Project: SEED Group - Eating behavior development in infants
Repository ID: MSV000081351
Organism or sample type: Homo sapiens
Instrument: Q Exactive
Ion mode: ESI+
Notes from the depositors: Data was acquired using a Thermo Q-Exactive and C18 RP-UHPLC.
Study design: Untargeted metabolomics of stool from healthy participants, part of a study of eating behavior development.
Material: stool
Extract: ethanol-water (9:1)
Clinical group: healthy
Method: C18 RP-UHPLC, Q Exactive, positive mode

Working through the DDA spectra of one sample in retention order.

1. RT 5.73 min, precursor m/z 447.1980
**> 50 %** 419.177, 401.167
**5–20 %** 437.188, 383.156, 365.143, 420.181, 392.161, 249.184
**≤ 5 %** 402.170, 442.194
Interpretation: Not annotated.

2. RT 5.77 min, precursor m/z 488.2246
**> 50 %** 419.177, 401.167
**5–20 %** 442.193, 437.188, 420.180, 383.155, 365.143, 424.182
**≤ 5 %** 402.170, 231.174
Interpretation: Not annotated.

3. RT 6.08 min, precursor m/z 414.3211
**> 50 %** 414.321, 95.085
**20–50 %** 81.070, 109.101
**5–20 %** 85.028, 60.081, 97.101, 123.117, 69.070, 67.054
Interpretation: Composition C23H44NO5+; not identified further.

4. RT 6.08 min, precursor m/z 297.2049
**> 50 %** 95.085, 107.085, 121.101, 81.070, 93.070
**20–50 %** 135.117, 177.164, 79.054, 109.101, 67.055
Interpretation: Formula C17H28O4 ([M+H]+), rings plus double bonds: 4. No structure assigned.

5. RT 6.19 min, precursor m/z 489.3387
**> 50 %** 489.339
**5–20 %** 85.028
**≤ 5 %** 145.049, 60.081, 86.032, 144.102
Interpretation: Likely formula C24H50O8 ([M+Na]+, ion C24H50NaO8+). Likely class: Organooxygen compounds. Another ion of the same compound would help confirm this.

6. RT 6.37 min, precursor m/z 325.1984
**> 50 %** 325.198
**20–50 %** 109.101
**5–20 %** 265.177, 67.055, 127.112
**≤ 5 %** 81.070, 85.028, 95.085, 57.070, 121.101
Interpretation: Likely formula C16H30O5 ([M+Na]+, ion C16H30NaO5+).

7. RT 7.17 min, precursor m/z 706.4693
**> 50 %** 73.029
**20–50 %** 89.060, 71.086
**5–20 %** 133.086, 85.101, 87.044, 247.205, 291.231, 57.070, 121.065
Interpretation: Likely formula C36H64O12 ([M+NH4]+, ion C36H68NO12+).
Structure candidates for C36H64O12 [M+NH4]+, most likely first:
15% CCCCCCCCCc1ccc(OCCOCCOCCOCCOCCOCCOCCOCCOCCOCCOC=O)cc1 (in silico)
8% CCCCCCCCCc1ccc(OCCOCCOCCOCCOCCOCCOCCOCCOCCOCC(=O)OC)cc1
7% CCCCCCCCCc1ccc(OCCOCCOCCOCCOCCOCCOCCOCCOCCOCCC(=O)O)cc1
70% other

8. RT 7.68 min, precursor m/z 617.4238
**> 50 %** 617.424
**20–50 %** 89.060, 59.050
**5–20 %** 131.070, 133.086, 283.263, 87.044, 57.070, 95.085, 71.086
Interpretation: Likely formula C31H62O10 ([M+Na]+, ion C31H62NaO10+). Another ion of the same compound would help confirm this.

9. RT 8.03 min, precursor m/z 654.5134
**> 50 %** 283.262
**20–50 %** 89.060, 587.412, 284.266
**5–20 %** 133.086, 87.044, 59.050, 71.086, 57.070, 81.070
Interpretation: Likely formula C34H68O10 ([M+NH4]+, ion C34H72NO10+).
Structure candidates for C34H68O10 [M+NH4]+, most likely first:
30% CCCCCCCCCCCCCCCC(=O)OCCOCCOCCOCCOCCOCCOCCOCCOCC
23% CCCCCCCCCCCCCCCCCC(=O)OCCOCCOCCOCCOCCOCCOCCOCCO
47% other

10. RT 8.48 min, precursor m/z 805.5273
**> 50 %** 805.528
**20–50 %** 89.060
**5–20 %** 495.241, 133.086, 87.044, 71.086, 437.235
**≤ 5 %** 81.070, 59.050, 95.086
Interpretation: Likely formula C40H78O14 ([M+Na]+, ion C40H78NaO14+).
Structure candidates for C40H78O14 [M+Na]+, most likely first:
48% CCCCCCCCCCCCCCCCCC(=O)OCCOCCOCCOCCOCCOCCOCCOCCOCCOCCOCC(=O)O
52% other
